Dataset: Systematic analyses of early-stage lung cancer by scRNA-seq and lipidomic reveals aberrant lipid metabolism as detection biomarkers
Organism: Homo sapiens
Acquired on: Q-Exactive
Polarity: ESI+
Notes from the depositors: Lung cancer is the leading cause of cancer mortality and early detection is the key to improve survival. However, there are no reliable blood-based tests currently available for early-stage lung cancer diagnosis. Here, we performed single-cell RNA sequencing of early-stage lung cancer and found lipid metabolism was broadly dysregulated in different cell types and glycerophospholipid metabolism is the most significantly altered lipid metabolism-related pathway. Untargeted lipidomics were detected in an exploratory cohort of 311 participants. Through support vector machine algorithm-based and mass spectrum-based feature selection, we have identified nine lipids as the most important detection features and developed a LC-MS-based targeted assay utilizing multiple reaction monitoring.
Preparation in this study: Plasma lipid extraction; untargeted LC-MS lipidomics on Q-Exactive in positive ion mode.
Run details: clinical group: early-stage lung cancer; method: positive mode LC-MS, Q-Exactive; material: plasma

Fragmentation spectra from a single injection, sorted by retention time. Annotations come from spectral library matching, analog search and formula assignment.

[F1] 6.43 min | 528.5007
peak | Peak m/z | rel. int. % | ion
1 | 55.055 | 5 | C4H7+
2 | 57.071 | 88 | C4H9+
3 | 59.061 | 42 | 
4 | 71.086 | 100 | C5H11+
5 | 72.090 | 5 | 
6 | 83.050 | 12 | C5H7O+
7 | 85.102 | 74 | C6H13+
8 | 88.113 | 27 | 
9 | 91.929 | 23 | 
10 | 99.117 | 7 | C7H15+
11 | 101.060 | 39 | C5H9O2+
12 | 102.129 | 4 | 
13 | 111.045 | 43 | C6H7O2+
14 | 113.133 | 5 | C8H17+
15 | 116.956 | 3 | 
16 | 127.149 | 4 | 
17 | 129.055 | 49 | C6H9O3+
18 | 147.066 | 32 | C6H11O4+
19 | 311.259 | 48 | 
20 | 312.262 | 4 | 
21 | 329.269 | 15 | C19H37O4+
22 | 330.269 | 4 | 
23 | 385.823 | 3 | 
24 | 511.476 | 23 | C32H63O4+
25 | 512.476 | 6 | 
Assignment: Composition C32H66NO4+; not identified further. Class: Fatty Acyls. Estimated probability 1.00.

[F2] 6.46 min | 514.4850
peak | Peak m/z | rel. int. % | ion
1 | 55.055 | 6 | C4H7+
2 | 57.071 | 79 | C4H9+
3 | 59.061 | 25 | 
4 | 71.086 | 100 | C5H11+
5 | 72.090 | 3 | 
6 | 83.050 | 2 | 
7 | 83.086 | 3 | 
8 | 85.102 | 63 | C6H13+
9 | 88.113 | 22 | 
10 | 91.932 | 18 | 
11 | 99.117 | 12 | C7H15+
12 | 101.060 | 42 | C5H9O2+
13 | 102.064 | 2 | 
14 | 102.128 | 6 | 
15 | 111.045 | 39 | C6H7O2+
16 | 113.133 | 3 | 
17 | 129.055 | 46 | C6H9O3+
18 | 147.066 | 31 | C6H11O4+
19 | 182.168 | 3 | 
20 | 297.243 | 24 | 
21 | 311.258 | 22 | 
22 | 315.254 | 5 | C18H35O4+
23 | 329.269 | 3 | 
24 | 353.196 | 3 | 
25 | 427.975 | 4 | 
26 | 497.459 | 19 | C31H61O4+
27 | 498.066 | 3 | 
28 | 498.463 | 4 | 
Assignment: Composition C31H64NO4+; not identified further. Class: Fatty Acyls. Estimated probability 1.00.

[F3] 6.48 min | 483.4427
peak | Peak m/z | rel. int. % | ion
1 | 55.055 | 6 | C4H7+
2 | 57.071 | 100 | C4H9+
3 | 59.061 | 63 | 
4 | 61.065 | 6 | 
5 | 71.086 | 95 | C5H11+
6 | 85.102 | 86 | C6H13+
7 | 88.113 | 40 | 
8 | 89.060 | 12 | 
9 | 89.116 | 6 | 
10 | 91.933 | 18 | 
11 | 99.118 | 10 | C7H15+
12 | 101.060 | 62 | C5H9O2+
13 | 102.128 | 8 | 
14 | 111.045 | 35 | C6H7O2+
15 | 113.133 | 7 | C8H17+
16 | 129.055 | 71 | C6H9O3+
17 | 147.066 | 57 | C6H11O4+
18 | 261.842 | 6 | 
19 | 283.175 | 7 | 
20 | 297.102 | 7 | 
21 | 297.243 | 25 | C18H33O3+
22 | 300.161 | 6 | 
23 | 308.734 | 7 | 
24 | 323.228 | 10 | 
25 | 341.236 | 29 | 
26 | 359.249 | 7 | 
27 | 374.823 | 7 | 
28 | 433.314 | 6 | 
Assignment: Ion C30H59O4+, likely [M+H]+ of C30H58O4; structure open. Class: Fatty Acyls. Estimated probability 0.96.
Ranked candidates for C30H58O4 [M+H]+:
  24% bis(10-methylundecyl) hexanedioate, CC(C)CCCCCCCCCOC(=O)CCCCC(=O)OCCCCCCCCCC(C)C
  9% didodecyl hexanedioate, CCCCCCCCCCCCOC(=O)CCCCC(=O)OCCCCCCCCCCCC
  5% bis(2-ethyldecyl) hexanedioate, CCCCCCCCC(CC)COC(=O)CCCCC(=O)OCC(CC)CCCCCCCC
  4% bis(2-butyloctyl) hexanedioate, CCCCCCC(CCCC)COC(=O)CCCCC(=O)OCC(CCCC)CCCCCC
  58% none of these

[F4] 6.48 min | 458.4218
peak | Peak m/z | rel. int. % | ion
1 | 50.936 | 4 | 
2 | 57.071 | 30 | C4H9+
3 | 59.061 | 33 | 
4 | 67.055 | 3 | C5H7+
5 | 69.071 | 6 | C5H9+
6 | 71.086 | 37 | C5H11+
7 | 81.071 | 8 | C6H9+
8 | 83.086 | 3 | C6H11+
9 | 85.102 | 27 | C6H13+
10 | 88.113 | 13 | C5H14N+
11 | 91.928 | 7 | 
12 | 91.934 | 10 | 
13 | 95.086 | 15 | C7H11+
14 | 98.097 | 23 | C6H12N+
15 | 101.060 | 12 | C5H9O2+
16 | 103.010 | 3 | 
17 | 111.045 | 13 | C6H7O2+
18 | 113.096 | 3 | C7H13O+
19 | 116.108 | 4 | C6H14NO+
20 | 128.850 | 4 | 
21 | 129.055 | 17 | C6H9O3+
22 | 147.065 | 14 | C6H11O4+
23 | 156.139 | 21 | C9H18NO+
24 | 174.149 | 50 | C9H20NO2+
25 | 311.257 | 4 | 
26 | 325.311 | 59 | C21H41O2+
27 | 326.314 | 13 | 
28 | 458.421 | 100 | precursor
Assignment: Composition C27H56NO4+; not identified further. Class: Fatty Acyls. Estimated probability 0.97.
Ranked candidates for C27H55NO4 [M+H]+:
  12% CCCCCCCCCCCCCCCCCC(=O)OC(C)CN(CC(C)O)CC(C)O (in silico)
  88% none of these

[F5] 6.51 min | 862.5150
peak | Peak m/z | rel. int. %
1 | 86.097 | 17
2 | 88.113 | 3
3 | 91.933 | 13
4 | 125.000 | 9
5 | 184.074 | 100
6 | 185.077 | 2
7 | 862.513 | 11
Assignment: Unassigned.

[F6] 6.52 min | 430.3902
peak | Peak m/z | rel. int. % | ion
1 | 57.071 | 14 | C4H9+
2 | 59.050 | 5 | C3H7O+
3 | 59.061 | 28 | 
4 | 69.071 | 4 | 
5 | 71.086 | 17 | C5H11+
6 | 81.070 | 4 | C6H9+
7 | 85.065 | 12 | C5H9O+
8 | 85.102 | 4 | C6H13+
9 | 90.977 | 12 | 
10 | 91.928 | 9 | 
11 | 91.934 | 11 | 
12 | 95.086 | 10 | C7H11+
13 | 97.102 | 4 | 
14 | 98.097 | 36 | C6H12N+
15 | 102.128 | 3 | 
16 | 109.102 | 4 | 
17 | 114.092 | 5 | C6H12NO+
18 | 116.107 | 15 | C6H14NO+
19 | 134.003 | 3 | 
20 | 138.127 | 4 | 
21 | 156.139 | 41 | C9H18NO+
22 | 158.965 | 3 | 
23 | 173.034 | 5 | 
24 | 174.149 | 100 | C9H20NO2+
25 | 175.153 | 6 | 
26 | 226.952 | 6 | 
27 | 297.280 | 31 | C19H37O2+
28 | 430.391 | 96 | precursor
Assignment: Ion C25H52NO4+, likely [M+H]+ of C25H51NO4; structure open. Class: Fatty Acyls. Estimated probability 0.96.
Ranked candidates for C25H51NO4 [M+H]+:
  19% CCCCCCCCCCCCCCCC(=O)OC(C)CN(CC(C)O)CC(C)O (in silico)
  81% none of these

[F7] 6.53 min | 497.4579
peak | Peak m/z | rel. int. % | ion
1 | 55.055 | 3 | 
2 | 57.071 | 83 | C4H9+
3 | 59.061 | 37 | 
4 | 69.071 | 3 | 
5 | 71.086 | 100 | C5H11+
6 | 73.029 | 4 | 
7 | 83.050 | 11 | C5H7O+
8 | 85.102 | 68 | C6H13+
9 | 86.097 | 3 | 
10 | 88.112 | 7 | 
11 | 89.060 | 5 | 
12 | 90.977 | 3 | 
13 | 91.928 | 4 | 
14 | 91.934 | 6 | 
15 | 97.102 | 3 | 
16 | 99.117 | 10 | C7H15+
17 | 101.060 | 51 | C5H9O2+
18 | 104.108 | 14 | 
19 | 111.045 | 44 | C6H7O2+
20 | 113.133 | 5 | C8H17+
21 | 125.000 | 3 | 
22 | 127.148 | 3 | 
23 | 129.055 | 48 | C6H9O3+
24 | 147.065 | 39 | C6H11O4+
25 | 160.007 | 8 | 
26 | 184.075 | 17 | 
27 | 297.243 | 18 | C18H33O3+
28 | 311.260 | 15 | C19H35O3+
Assignment: Composition C31H61O4+; not identified further. Class: Fatty Acyls. Estimated probability 0.99.

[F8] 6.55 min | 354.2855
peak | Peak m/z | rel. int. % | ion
1 | 59.050 | 23 | C3H7O+
2 | 87.045 | 12 | C4H7O2+
3 | 89.060 | 3 | 
4 | 101.097 | 3 | 
5 | 103.076 | 100 | C5H11O2+
6 | 104.079 | 4 | 
7 | 119.071 | 3 | 
8 | 163.133 | 3 | 
9 | 175.133 | 6 | C9H19O3+
Assignment: Ion C17H40NO6+, likely [M+NH4]+ of C17H36O6; structure open. Class: Organooxygen compounds. Estimated probability 0.95.
Ranked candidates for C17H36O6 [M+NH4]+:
  42% CCCCOCCOCCOCOCCOCCOCCCC
  58% none of these

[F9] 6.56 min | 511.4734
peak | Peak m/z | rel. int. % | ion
1 | 55.055 | 7 | C4H7+
2 | 57.071 | 77 | C4H9+
3 | 59.061 | 25 | 
4 | 69.071 | 4 | 
5 | 71.086 | 100 | C5H11+
6 | 72.090 | 2 | 
7 | 73.029 | 3 | 
8 | 83.050 | 9 | C5H7O+
9 | 83.086 | 6 | C6H11+
10 | 85.102 | 68 | C6H13+
11 | 88.113 | 24 | 
12 | 89.060 | 4 | 
13 | 91.933 | 4 | 
14 | 97.102 | 3 | 
15 | 99.117 | 10 | C7H15+
16 | 101.060 | 45 | C5H9O2+
17 | 104.108 | 3 | 
18 | 109.102 | 2 | 
19 | 111.045 | 36 | C6H7O2+
20 | 111.117 | 6 | C8H15+
21 | 113.133 | 10 | C8H17+
22 | 127.149 | 8 | C9H19+
23 | 129.055 | 43 | C6H9O3+
24 | 147.065 | 36 | C6H11O4+
25 | 311.259 | 23 | C19H35O3+
26 | 329.268 | 7 | C19H37O4+
27 | 362.772 | 2 | 
28 | 469.330 | 3 | 
Assignment: Composition C32H63O4+; not identified further. Class: Fatty Acyls. Estimated probability 0.99.

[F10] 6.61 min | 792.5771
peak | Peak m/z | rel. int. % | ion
1 | 60.082 | 3 | 
2 | 86.097 | 18 | C5H12N+
3 | 91.932 | 4 | 
4 | 125.000 | 9 | C2H6O4P+
5 | 184.074 | 100 | C5H15NO4P+
6 | 185.078 | 3 | 
7 | 323.226 | 3 | 
8 | 341.237 | 12 | 
9 | 342.241 | 3 | 
10 | 359.248 | 4 | 
11 | 756.557 | 6 | C42H79NO8P+
12 | 774.570 | 8 | C42H81NO9P+
13 | 775.566 | 3 | 
14 | 792.569 | 4 | 
Assignment: [M+H]+ of PC 34:1;O2, C42H82NO10P. Estimated probability 0.93.

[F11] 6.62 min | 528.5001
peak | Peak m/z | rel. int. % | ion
1 | 55.055 | 3 | 
2 | 57.071 | 73 | C4H9+
3 | 59.061 | 11 | 
4 | 68.050 | 3 | 
5 | 69.071 | 3 | 
6 | 71.086 | 100 | C5H11+
7 | 72.089 | 2 | 
8 | 83.050 | 5 | C5H7O+
9 | 85.102 | 63 | C6H13+
10 | 88.113 | 4 | 
11 | 89.060 | 4 | 
12 | 91.931 | 10 | 
13 | 99.117 | 8 | C7H15+
14 | 101.060 | 33 | C5H9O2+
15 | 111.045 | 35 | C6H7O2+
16 | 113.133 | 4 | C8H17+
17 | 127.149 | 4 | C9H19+
18 | 129.055 | 39 | C6H9O3+
19 | 133.087 | 3 | 
20 | 147.066 | 32 | C6H11O4+
21 | 217.133 | 3 | 
22 | 311.259 | 50 | 
23 | 312.264 | 3 | 
24 | 329.269 | 17 | C19H37O4+
25 | 469.325 | 2 | 
26 | 483.437 | 15 | 
27 | 511.473 | 15 | C32H63O4+
28 | 512.479 | 4 | 
Assignment: Ion C32H66NO4+, likely [M+NH4]+ of C32H62O4; structure open. Class: Fatty Acyls. Estimated probability 0.99.
Ranked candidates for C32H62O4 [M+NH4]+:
  23% bis(11-methyldodecyl) hexanedioate, CC(C)CCCCCCCCCCOC(=O)CCCCC(=O)OCCCCCCCCCCC(C)C
  6% ditridecyl hexanedioate, CCCCCCCCCCCCCOC(=O)CCCCC(=O)OCCCCCCCCCCCCC
  5% bis(3-butylnonyl) hexanedioate, CCCCCCC(CCCC)CCOC(=O)CCCCC(=O)OCCC(CCCC)CCCCCC
  66% none of these

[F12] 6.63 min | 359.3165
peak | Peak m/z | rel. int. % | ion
1 | 55.055 | 7 | C4H7+
2 | 57.034 | 5 | C3H5O+
3 | 57.071 | 62 | C4H9+
4 | 67.055 | 20 | C5H7+
5 | 69.071 | 19 | C5H9+
6 | 71.086 | 77 | C5H11+
7 | 72.090 | 3 | 
8 | 75.045 | 4 | C3H7O2+
9 | 81.071 | 45 | C6H9+
10 | 83.086 | 27 | C6H11+
11 | 84.090 | 2 | 
12 | 85.102 | 53 | C6H13+
13 | 91.933 | 3 | 
14 | 95.086 | 62 | C7H11+
15 | 96.089 | 3 | 
16 | 97.102 | 30 | C7H13+
17 | 99.117 | 3 | C7H15+
18 | 109.102 | 30 | C8H13+
19 | 111.117 | 12 | C8H15+
20 | 123.117 | 13 | C9H15+
21 | 137.133 | 6 | C10H17+
22 | 151.148 | 2 | C11H19+
23 | 249.258 | 3 | C18H33+
24 | 267.269 | 33 | C18H35O+
25 | 268.272 | 4 | 
26 | 285.280 | 8 | C18H37O2+
27 | 341.306 | 100 | C21H41O3+
28 | 342.310 | 16 | 
Assignment: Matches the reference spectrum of MG 18:0: C21H42O4, ion [M+H]+. The spectrum gives chain length, not branching or attachment site. Compound class: monoacylglycerol.

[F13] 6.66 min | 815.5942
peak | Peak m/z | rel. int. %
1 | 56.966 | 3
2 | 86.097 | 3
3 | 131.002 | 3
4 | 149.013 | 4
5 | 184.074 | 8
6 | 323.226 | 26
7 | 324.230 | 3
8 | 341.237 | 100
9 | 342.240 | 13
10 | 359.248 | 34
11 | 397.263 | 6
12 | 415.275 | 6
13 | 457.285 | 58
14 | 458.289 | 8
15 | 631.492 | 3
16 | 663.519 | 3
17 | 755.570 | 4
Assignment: Unassigned.

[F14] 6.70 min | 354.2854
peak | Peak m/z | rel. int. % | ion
1 | 59.050 | 21 | C3H7O+
2 | 87.045 | 11 | C4H7O2+
3 | 89.060 | 3 | 
4 | 101.097 | 3 | 
5 | 103.076 | 100 | C5H11O2+
6 | 104.079 | 4 | 
7 | 119.071 | 4 | 
8 | 163.133 | 3 | 
9 | 175.133 | 7 | C9H19O3+
Assignment: Ion C17H40NO6+, likely [M+NH4]+ of C17H36O6; structure open. Class: Organooxygen compounds. Estimated probability 0.95.
Ranked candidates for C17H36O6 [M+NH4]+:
  42% CCCCOCCOCCOCOCCOCCOCCCC
  58% none of these

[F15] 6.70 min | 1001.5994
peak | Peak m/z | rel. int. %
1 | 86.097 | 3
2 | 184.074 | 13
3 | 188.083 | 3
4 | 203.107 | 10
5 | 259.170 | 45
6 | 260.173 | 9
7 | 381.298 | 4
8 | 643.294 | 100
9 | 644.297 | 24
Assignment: Unknown.

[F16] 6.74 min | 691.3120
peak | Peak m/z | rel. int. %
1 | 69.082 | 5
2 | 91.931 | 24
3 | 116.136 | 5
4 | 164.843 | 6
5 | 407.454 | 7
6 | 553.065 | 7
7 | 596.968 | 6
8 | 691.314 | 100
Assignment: Not annotated.

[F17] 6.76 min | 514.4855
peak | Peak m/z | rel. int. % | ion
1 | 55.055 | 4 | 
2 | 57.071 | 91 | C4H9+
3 | 58.074 | 2 | 
4 | 59.061 | 3 | 
5 | 69.071 | 3 | 
6 | 71.086 | 100 | C5H11+
7 | 72.089 | 3 | 
8 | 83.050 | 10 | C5H7O+
9 | 85.102 | 80 | C6H13+
10 | 86.105 | 3 | 
11 | 91.930 | 16 | 
12 | 99.117 | 5 | C7H15+
13 | 101.060 | 47 | C5H9O2+
14 | 102.136 | 2 | 
15 | 111.045 | 46 | C6H7O2+
16 | 113.133 | 9 | C8H17+
17 | 127.149 | 2 | 
18 | 129.055 | 60 | C6H9O3+
19 | 130.058 | 2 | 
20 | 147.066 | 36 | C6H11O4+
21 | 297.244 | 23 | 
22 | 311.259 | 20 | 
23 | 315.254 | 5 | C18H35O4+
24 | 329.269 | 4 | C19H37O4+
25 | 497.458 | 19 | C31H61O4+
Assignment: Ion C31H64NO4+, likely [M+NH4]+ of C31H60O4; structure open. Class: Fatty Acyls. Estimated probability 0.99.
Ranked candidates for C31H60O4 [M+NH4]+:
  11% 1-O-dodecyl 6-O-tridecyl hexanedioate, CCCCCCCCCCCCCOC(=O)CCCCC(=O)OCCCCCCCCCCCC
  4% CC(C)CCCCCCCCCCOC(=O)CCCCC(=O)OCCCCCCCCCC(C)C (in silico)
  85% none of these

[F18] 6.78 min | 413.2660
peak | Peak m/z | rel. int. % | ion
1 | 59.061 | 3 | 
2 | 71.086 | 2 | C5H11+
3 | 91.928 | 5 | 
4 | 91.934 | 4 | 
5 | 126.133 | 2 | 
6 | 129.055 | 4 | C6H9O3+
7 | 189.016 | 4 | C8H6NaO4+
8 | 247.234 | 3 | 
9 | 301.143 | 12 | C16H22NaO4+
10 | 333.267 | 2 | 
11 | 413.268 | 100 | precursor
Assignment: Composition C24H38NaO4+; not identified further. Class: Benzene and substituted derivatives. Possibly formed in the source. Estimated probability 1.00.

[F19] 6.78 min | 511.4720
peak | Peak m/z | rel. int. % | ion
1 | 55.055 | 5 | C4H7+
2 | 57.071 | 85 | C4H9+
3 | 59.061 | 3 | 
4 | 69.071 | 7 | C5H9+
5 | 71.086 | 100 | C5H11+
6 | 72.090 | 3 | 
7 | 83.050 | 8 | C5H7O+
8 | 85.102 | 65 | C6H13+
9 | 91.931 | 12 | 
10 | 99.117 | 10 | C7H15+
11 | 101.060 | 48 | C5H9O2+
12 | 104.107 | 3 | 
13 | 111.045 | 35 | C6H7O2+
14 | 113.133 | 9 | C8H17+
15 | 129.055 | 39 | C6H9O3+
16 | 147.066 | 32 | C6H11O4+
17 | 154.121 | 7 | 
18 | 198.990 | 3 | 
19 | 217.134 | 17 | 
20 | 311.258 | 23 | C19H35O3+
21 | 329.269 | 10 | C19H37O4+
22 | 465.252 | 23 | 
23 | 466.254 | 6 | 
24 | 469.328 | 3 | 
25 | 470.333 | 9 | 
26 | 483.366 | 3 | 
27 | 483.432 | 55 | 
28 | 484.435 | 13 | 
Assignment: Composition C32H63O4+; not identified further. Class: Fatty Acyls. Estimated probability 0.99.

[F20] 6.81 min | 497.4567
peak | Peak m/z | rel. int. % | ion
1 | 55.055 | 10 | C4H7+
2 | 57.071 | 96 | C4H9+
3 | 59.061 | 11 | 
4 | 69.071 | 8 | C5H9+
5 | 71.086 | 100 | C5H11+
6 | 83.050 | 11 | C5H7O+
7 | 85.102 | 74 | C6H13+
8 | 86.097 | 7 | 
9 | 87.045 | 4 | C4H7O2+
10 | 89.060 | 4 | 
11 | 91.931 | 4 | 
12 | 97.102 | 4 | 
13 | 99.117 | 9 | C7H15+
14 | 101.060 | 54 | C5H9O2+
15 | 104.108 | 16 | 
16 | 111.045 | 44 | C6H7O2+
17 | 113.133 | 9 | C8H17+
18 | 129.055 | 44 | C6H9O3+
19 | 140.068 | 3 | 
20 | 147.066 | 32 | C6H11O4+
21 | 184.074 | 15 | 
22 | 297.243 | 16 | C18H33O3+
23 | 311.259 | 14 | C19H35O3+
24 | 323.227 | 8 | 
25 | 341.237 | 21 | 
26 | 359.248 | 11 | 
27 | 457.280 | 14 | 
28 | 480.367 | 14 | 
Assignment: Composition C31H61O4+; not identified further. Class: Fatty Acyls. Estimated probability 0.99.

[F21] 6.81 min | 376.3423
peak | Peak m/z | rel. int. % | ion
1 | 55.055 | 4 | 
2 | 57.071 | 40 | 
3 | 67.055 | 11 | 
4 | 69.071 | 12 | 
5 | 71.086 | 50 | C5H11+
6 | 81.071 | 27 | C6H9+
7 | 83.086 | 17 | C6H11+
8 | 85.102 | 34 | C6H13+
9 | 90.977 | 3 | 
10 | 91.934 | 4 | 
11 | 95.086 | 36 | C7H11+
12 | 97.102 | 23 | C7H13+
13 | 109.102 | 17 | C8H13+
14 | 111.117 | 9 | C8H15+
15 | 123.117 | 9 | C9H15+
16 | 137.133 | 4 | C10H17+
17 | 249.258 | 2 | C18H33+
18 | 267.269 | 31 | C18H35O+
19 | 268.272 | 3 | 
20 | 285.280 | 4 | C18H37O2+
21 | 341.306 | 100 | C21H41O3+
22 | 342.309 | 19 | 
23 | 359.318 | 13 | 
Assignment: C21H42O4, [M+NH4]+: MG 18:0 or an isomer (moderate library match). Class: monoacylglycerol.

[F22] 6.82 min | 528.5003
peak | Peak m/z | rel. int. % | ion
1 | 55.055 | 4 | 
2 | 57.071 | 80 | C4H9+
3 | 59.061 | 14 | 
4 | 69.071 | 3 | 
5 | 71.086 | 100 | C5H11+
6 | 80.948 | 4 | 
7 | 83.050 | 10 | C5H7O+
8 | 83.086 | 2 | 
9 | 85.102 | 75 | C6H13+
10 | 88.113 | 4 | 
11 | 91.932 | 3 | 
12 | 97.102 | 3 | 
13 | 99.117 | 11 | C7H15+
14 | 101.060 | 39 | C5H9O2+
15 | 111.045 | 44 | C6H7O2+
16 | 113.133 | 5 | C8H17+
17 | 127.148 | 3 | 
18 | 129.055 | 53 | C6H9O3+
19 | 147.065 | 35 | C6H11O4+
20 | 165.867 | 2 | 
21 | 182.916 | 2 | 
22 | 311.259 | 45 | 
23 | 312.262 | 5 | 
24 | 329.269 | 13 | C19H37O4+
25 | 449.400 | 2 | 
26 | 483.432 | 5 | 
27 | 511.480 | 16 | 
28 | 512.479 | 4 | 
Assignment: Ion C32H66NO4+, likely [M+NH4]+ of C32H62O4; structure open. Class: Fatty Acyls. Estimated probability 0.99.
Ranked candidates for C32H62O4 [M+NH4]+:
  23% bis(11-methyldodecyl) hexanedioate, CC(C)CCCCCCCCCCOC(=O)CCCCC(=O)OCCCCCCCCCCC(C)C
  6% ditridecyl hexanedioate, CCCCCCCCCCCCCOC(=O)CCCCC(=O)OCCCCCCCCCCCCC
  5% bis(3-butylnonyl) hexanedioate, CCCCCCC(CCCC)CCOC(=O)CCCCC(=O)OCCC(CCCC)CCCCCC
  66% none of these
